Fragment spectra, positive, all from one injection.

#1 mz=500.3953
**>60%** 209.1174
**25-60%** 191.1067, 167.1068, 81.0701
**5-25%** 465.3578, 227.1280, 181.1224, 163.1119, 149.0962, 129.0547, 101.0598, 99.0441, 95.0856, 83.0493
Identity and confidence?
Ion formula C28H54NO6+; adduct and structure open. Confidence 1.00. Retention 351 s.

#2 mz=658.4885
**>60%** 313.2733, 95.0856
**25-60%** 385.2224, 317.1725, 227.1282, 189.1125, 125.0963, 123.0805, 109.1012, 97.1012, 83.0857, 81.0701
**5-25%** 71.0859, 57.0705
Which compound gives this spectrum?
Ion C36H68NO9+, likely [M+NH4]+ of C36H64O9; structure open. Confidence 0.95. Retention 357 s.

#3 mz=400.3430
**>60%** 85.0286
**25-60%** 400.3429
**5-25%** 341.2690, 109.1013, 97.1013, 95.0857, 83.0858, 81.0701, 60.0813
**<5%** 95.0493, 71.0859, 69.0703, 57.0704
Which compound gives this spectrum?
Fragments are those of a acylcarnitine. Mass fits CAR 16:0, C23H45NO4, as [M+H]+. Retention 328 s.

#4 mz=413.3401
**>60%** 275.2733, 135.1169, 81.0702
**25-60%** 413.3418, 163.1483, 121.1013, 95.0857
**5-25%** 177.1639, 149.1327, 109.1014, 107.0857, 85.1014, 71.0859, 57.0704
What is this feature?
Ion formula C28H45O2+; adduct and structure open. Confidence 0.96. Retention 356 s.

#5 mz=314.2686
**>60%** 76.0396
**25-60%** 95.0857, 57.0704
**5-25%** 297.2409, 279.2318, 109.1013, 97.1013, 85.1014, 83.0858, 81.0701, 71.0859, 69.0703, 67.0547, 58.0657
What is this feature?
Ion formula C18H36NO3+; adduct and structure open. Likely class: Carboxylic acids and derivatives. Confidence 1.00. Retention 332 s.

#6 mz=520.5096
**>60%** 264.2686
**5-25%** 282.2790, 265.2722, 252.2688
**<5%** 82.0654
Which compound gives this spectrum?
ceramide; Cer 18:1;O2/16:0; C34H67NO3; [M+H-H2O]+. Retention 337 s.

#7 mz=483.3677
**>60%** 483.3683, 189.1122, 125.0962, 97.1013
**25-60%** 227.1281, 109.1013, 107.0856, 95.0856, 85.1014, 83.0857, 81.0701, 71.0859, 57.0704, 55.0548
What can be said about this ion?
Ion formula probably C28H51O6+. Possibly formed in the source. Confidence 0.84. Retention 348 s.

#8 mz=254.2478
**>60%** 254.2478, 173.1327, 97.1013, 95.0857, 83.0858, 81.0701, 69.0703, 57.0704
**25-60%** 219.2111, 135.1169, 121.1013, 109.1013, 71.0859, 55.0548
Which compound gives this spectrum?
Ion formula C16H32NO+; adduct and structure open. Confidence 1.00. Retention 329 s.

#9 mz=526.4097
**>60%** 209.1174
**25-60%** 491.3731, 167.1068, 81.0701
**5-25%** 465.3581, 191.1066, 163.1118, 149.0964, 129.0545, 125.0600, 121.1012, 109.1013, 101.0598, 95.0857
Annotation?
Ion formula probably C30H56NO6+. Confidence 0.78. Retention 355 s.

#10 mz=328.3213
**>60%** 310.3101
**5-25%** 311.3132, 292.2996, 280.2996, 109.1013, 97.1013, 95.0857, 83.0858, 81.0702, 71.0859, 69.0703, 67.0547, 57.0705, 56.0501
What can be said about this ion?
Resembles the [M+H]+ spectrum of SPB 17:1;O2 (m/z 286.2741); the precursor differs by +C3H6. (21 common, 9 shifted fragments) So [M+H]+ of C20H41NO2. Suggests C3H6 more (longer chain). The scaffold is a hypothesis. Retention 324 s.

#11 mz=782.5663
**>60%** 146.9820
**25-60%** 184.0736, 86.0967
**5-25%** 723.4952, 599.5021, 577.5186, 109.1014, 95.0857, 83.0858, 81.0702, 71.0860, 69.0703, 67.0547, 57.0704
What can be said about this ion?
Lipid PC 34:1 (C42H82NO8P, [M+Na]+); chains and positions are not fixed. Confidence 0.92. Retention 334 s.

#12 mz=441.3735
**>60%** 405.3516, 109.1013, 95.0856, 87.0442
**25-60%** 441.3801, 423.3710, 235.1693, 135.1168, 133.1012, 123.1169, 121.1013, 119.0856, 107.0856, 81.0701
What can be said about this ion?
Ion C30H49O2+, likely [M+H]+ of C30H48O2; structure open. Likely class: Prenol lipids. Confidence 0.84. Retention 355 s.

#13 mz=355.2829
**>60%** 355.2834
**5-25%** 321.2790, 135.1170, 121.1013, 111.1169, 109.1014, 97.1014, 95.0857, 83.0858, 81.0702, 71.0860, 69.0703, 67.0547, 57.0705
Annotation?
Ion C21H39O4+, likely [M+H]+ of C21H38O4; structure open. Likely class: Fatty Acyls. Confidence 0.92. Retention 337 s.

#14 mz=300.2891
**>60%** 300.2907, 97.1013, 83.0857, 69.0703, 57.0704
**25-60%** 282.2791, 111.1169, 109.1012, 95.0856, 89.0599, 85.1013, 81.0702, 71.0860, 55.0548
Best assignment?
Ion formula C18H38NO2+; adduct and structure open. Likely class: Fatty Acyls. Confidence 1.00. Retention 342 s.

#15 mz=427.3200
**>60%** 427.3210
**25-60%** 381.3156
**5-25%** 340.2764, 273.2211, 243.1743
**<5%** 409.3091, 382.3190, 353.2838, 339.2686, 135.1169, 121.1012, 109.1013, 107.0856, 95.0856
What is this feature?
Ion formula C28H43O3+; adduct and structure open. Confidence 0.99. Retention 339 s.

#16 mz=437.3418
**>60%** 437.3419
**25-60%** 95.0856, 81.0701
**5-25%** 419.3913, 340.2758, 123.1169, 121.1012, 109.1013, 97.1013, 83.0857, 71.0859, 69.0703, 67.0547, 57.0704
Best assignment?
Ion formula C30H45O2+; adduct and structure open. Confidence 0.95. Retention 354 s.

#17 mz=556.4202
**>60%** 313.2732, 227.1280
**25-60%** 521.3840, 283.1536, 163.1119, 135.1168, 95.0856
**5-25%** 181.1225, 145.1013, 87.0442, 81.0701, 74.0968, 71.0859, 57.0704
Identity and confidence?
Ion C31H58NO7+, likely [M+NH4]+ of C31H54O7; structure open. Likely class: Glycerolipids. Confidence 0.99. Retention 353 s.

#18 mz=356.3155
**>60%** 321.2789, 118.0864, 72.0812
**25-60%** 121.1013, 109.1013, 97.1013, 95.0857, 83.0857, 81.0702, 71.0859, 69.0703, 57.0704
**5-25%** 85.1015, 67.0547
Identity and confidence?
Ion formula C21H42NO3+; adduct and structure open. Likely class: Carboxylic acids and derivatives. Confidence 1.00. Retention 341 s.

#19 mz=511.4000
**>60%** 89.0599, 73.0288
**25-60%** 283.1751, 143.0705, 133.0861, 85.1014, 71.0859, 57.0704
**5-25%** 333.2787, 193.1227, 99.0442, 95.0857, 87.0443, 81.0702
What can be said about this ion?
Ion formula probably C30H55O6+. Another ion of the same compound would help confirm this. Confidence 0.52. Retention 341 s.

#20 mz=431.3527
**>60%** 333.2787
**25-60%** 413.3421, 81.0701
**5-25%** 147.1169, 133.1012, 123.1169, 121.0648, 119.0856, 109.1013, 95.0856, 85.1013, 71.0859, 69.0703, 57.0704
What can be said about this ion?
Ion formula probably C28H47O3+. Confidence 0.81. Retention 345 s.

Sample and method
Organism or sample type: Homo sapiens
Instrument: Q Exactive
Run details: method: C18 positive ESI, Q Exactive; clinical group: healthy; extract: ethanol-water (9:1); material: nasal cavity
Project: Amerindians UrbanizationGradient
